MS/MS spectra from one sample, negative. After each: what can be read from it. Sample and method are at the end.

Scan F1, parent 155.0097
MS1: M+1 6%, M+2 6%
111.0199 100 C4H3N2O2- (loss of CO2)
112.0402 20
ID: Likely formula C5H4N2O4 ([M-H]-, ion C5H3N2O4-). Retention time: 1.3 min. Energy setting: 30.
Structure candidates for C5H4N2O4 [M-H]-, most likely first: Orotic acid, O=C(O)c1cc(O)nc(O)n1 0.36; 1H-pyrazole-3,5-dicarboxylic acid, O=C(O)c1cc(C(=O)O)[nH]n1 0.06; none of these 0.58

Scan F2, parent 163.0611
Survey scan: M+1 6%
163.0611 100 C6H11O5- (precursor)
73.0294 62 C3H5O2- (loss of C3H6O3)
89.0243 39 C3H5O3- (loss of C3H6O2)
145.0505 29 C6H9O4- (loss of H2O)
71.0138 15 C3H3O2- (loss of C3H8O3)
87.0087 12 C3H3O3- (loss of C3H8O2)
99.0450 10 C5H7O2- (loss of CH2O2 + H2O)
117.0555 7 C5H9O3- (loss of CH2O2)
75.0087 6 C2H3O3- (loss of C4H8O2)
101.0243 5 C4H5O3- (loss of C2H6O2)
ID: Composition C6H11O5-; not identified further. Retention time: 1.3 min. Energy setting: 30.

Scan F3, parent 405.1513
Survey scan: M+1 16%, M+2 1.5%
202.0720 100 C8H12NO5-
127.0512 14 C5H7N2O2-
199.0721 8 C8H11N2O4-
115.0036 6 C4H3O4-
128.0351 5 C5H6NO3-
315.0839 5 C12H15N2O8- (loss of C4H10O2)
71.0138 4 C3H3O2-
132.0299 4 C4H6NO4-
ID: Composition C16H25N2O10-; not identified further. Retention time: 1.3 min. Energy setting: 30.

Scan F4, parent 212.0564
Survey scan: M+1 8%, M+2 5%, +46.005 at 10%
82.0298 100 C4H4NO- (loss of C5H6O4)
212.0563 73 C9H10NO5- (precursor)
168.0663 65 C8H10NO3- (loss of CO2)
150.0559 24 C8H8NO2- (loss of CH2O3)
128.0351 16 C5H6NO3- (loss of C4H4O2)
84.0454 13 C4H6NO- (loss of C5H4O4)
168.0841 13
124.0767 11 C7H10NO- (loss of C2O4)
114.0558 5 C5H8NO2- (loss of C4H2O3)
59.0136 5 C2H3O2- (loss of C7H7NO3)
ID: Likely formula C9H11NO5 ([M-H]-, ion C9H10NO5-). Likely class: Carboxylic acids and derivatives. Retention time: 1.0 min. Energy setting: 30.
Structure candidates for C9H11NO5 [M-H]-, most likely first: 2-(furan-2-ylamino)pentanedioic acid, O=C(O)CCC(Nc1ccco1)C(=O)O 0.13; 2-(but-2-ynoylamino)pentanedioic acid, CC#CC(=O)NC(CCC(=O)O)C(=O)O 0.07; none of these 0.80

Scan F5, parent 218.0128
88.0403 100 C3H6NO2- (loss of C4H2O3S)
140.0351 58 C6H6NO3- (loss of CH2O2S)
146.0819 46
96.0454 42 C5H6NO- (loss of C2H2O4S)
133.0140 25 C4H5O5- (loss of C3H3NS)
174.0225 18 C6H8NO3S- (loss of CO2)
200.0564 16
128.0350 15 C5H6NO3- (loss of C2H2O2S)
156.0667 15
117.0187 13 C4H5O4- (loss of C3H3NOS)
ID: Likely formula C7H9NO5S ([M-H]-, ion C7H8NO5S-). Retention time: 1.0 min. Energy setting: 30.

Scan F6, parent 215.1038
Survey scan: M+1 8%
215.1035 100 C9H15N2O4- (precursor)
171.0773 88 C7H11N2O3- (loss of C2H4O)
114.0559 77 C5H8NO2- (loss of C4H7NO2)
125.0242 65 C6H5O3- (loss of C3H10N2O)
86.0246 18 C3H4NO2- (loss of C6H11NO2)
172.0618 13 C7H10NO4- (loss of C2H5N)
154.0512 12 C7H8NO3- (loss of C2H7NO)
198.0406 8
68.9377 7
167.0348 5
ID: Likely formula C9H16N2O4 ([M-H]-, ion C9H15N2O4-). Retention time: 1.3 min. Energy setting: 30.
Structure candidates for C9H16N2O4 [M-H]-, most likely first: H-thr-pro-oh, CC(O)C(N)C(=O)N1CCCC1C(=O)O 0.21; prolylthreonine, CC(O)C(NC(=O)C1CCCN1)C(=O)O 0.10; none of these 0.69

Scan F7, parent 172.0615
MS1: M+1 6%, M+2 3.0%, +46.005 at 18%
172.0614 100 C7H10NO4- (precursor)
128.0715 53 C6H10NO2- (loss of CO2)
84.0454 40 C4H6NO- (loss of C3H4O3)
111.0086 14 C5H3O3- (loss of C2H7NO)
130.0507 10 C5H8NO3- (loss of C2H2O)
126.0558 8 C6H8NO2- (loss of CH2O2)
87.0563 6
86.0610 5 C4H8NO- (loss of C3H2O3)
110.0609 5 C6H8NO- (loss of CH2O3)
154.9986 3
ID: Best ion formula, uncertain: C7H10NO4-. Retention time: 1.3 min. Energy setting: 30.

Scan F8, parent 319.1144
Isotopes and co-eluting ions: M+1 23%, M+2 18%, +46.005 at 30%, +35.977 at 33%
239.1035 100 C11H15N2O4- (loss of CH4O4)
319.1132 82 C12H19N2O8- (precursor)
215.1033 41 C9H15N2O4- (loss of C3H4O4)
110.0245 32 C5H4NO2-
96.9694 20
96.9598 19
133.0141 17 C4H5O5- (loss of C8H14N2O3)
195.1139 16 C10H15N2O2- (loss of C2H4O6)
128.0353 16 C5H6NO3- (loss of C7H13NO5)
74.0246 15 C2H4NO2-
ID: Best ion formula, uncertain: C12H19N2O8-. Retention time: 1.0 min. Energy setting: 30.

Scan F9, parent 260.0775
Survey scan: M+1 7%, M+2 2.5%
128.0352 100 C5H6NO3- (loss of C5H8O4)
200.0564 30 C8H10NO5- (loss of C2H4O2)
260.0773 15 C10H14NO7- (precursor)
170.0457 8 C7H8NO4- (loss of C3H6O3)
242.0667 5 C10H12NO6- (loss of H2O)
ID: Composition C10H14NO7-; not identified further. Likely class: Carboxylic acids and derivatives. Retention time: 1.3 min. Energy setting: 30.

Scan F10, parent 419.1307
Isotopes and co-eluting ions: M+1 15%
128.0351 100 C5H6NO3-
419.1298 78 C16H23N2O11- (precursor)
329.0985 20 C13H17N2O8- (loss of C3H6O3)
146.0459 15 C5H8NO4-
213.0884 12 C9H13N2O4-
239.0673 11 C10H11N2O5- (loss of C6H12O6)
257.0775 10 C10H13N2O6- (loss of C6H10O5)
200.0565 9 C8H10NO5-
127.0512 6 C5H7N2O2-
401.1230 5
ID: Likely formula C16H24N2O11 ([M-H]-, ion C16H23N2O11-). Retention time: 1.3 min. Energy setting: 30.
Structure candidates for C16H24N2O11 [M-H]-, most likely first: O=C(O)CCC(NC(=O)C1CCC(=O)N1CC1(O)OC(CO)C(O)C1O)C(=O)O (in silico) 0.13; none of these 0.87

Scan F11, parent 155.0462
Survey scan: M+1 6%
111.0199 100 C4H3N2O2- (loss of C2H4O)
155.0461 93 C6H7N2O3- (precursor)
112.0402 49 C5H6NO2- (loss of HNCO)
ID: Likely formula C6H8N2O3 ([M-H]-, ion C6H7N2O3-). Retention time: 1.3 min. Energy setting: 30.

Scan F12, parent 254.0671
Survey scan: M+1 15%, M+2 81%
254.0668 100 C11H12NO6- (precursor)
128.0351 41 C5H6NO3- (loss of C6H6O3)
124.0401 23 C6H6NO2- (loss of C5H6O4)
210.0762 18 C10H12NO4- (loss of CO2)
180.0664 12 C9H10NO3- (loss of C2H2O3)
182.0820 10 C9H12NO3- (loss of C2O3)
125.0244 8 C6H5O3- (loss of C5H7NO3)
192.0662 7 C10H10NO3- (loss of CH2O3)
59.0138 5 C2H3O2- (loss of C9H9NO4)
84.0452 5 C4H6NO- (loss of C7H6O5)
ID: Composition C11H12NO6-; not identified further. Retention time: 1.0 min. Energy setting: 30.

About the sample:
Instrument: Thermo Scientific Q Exactive Plus
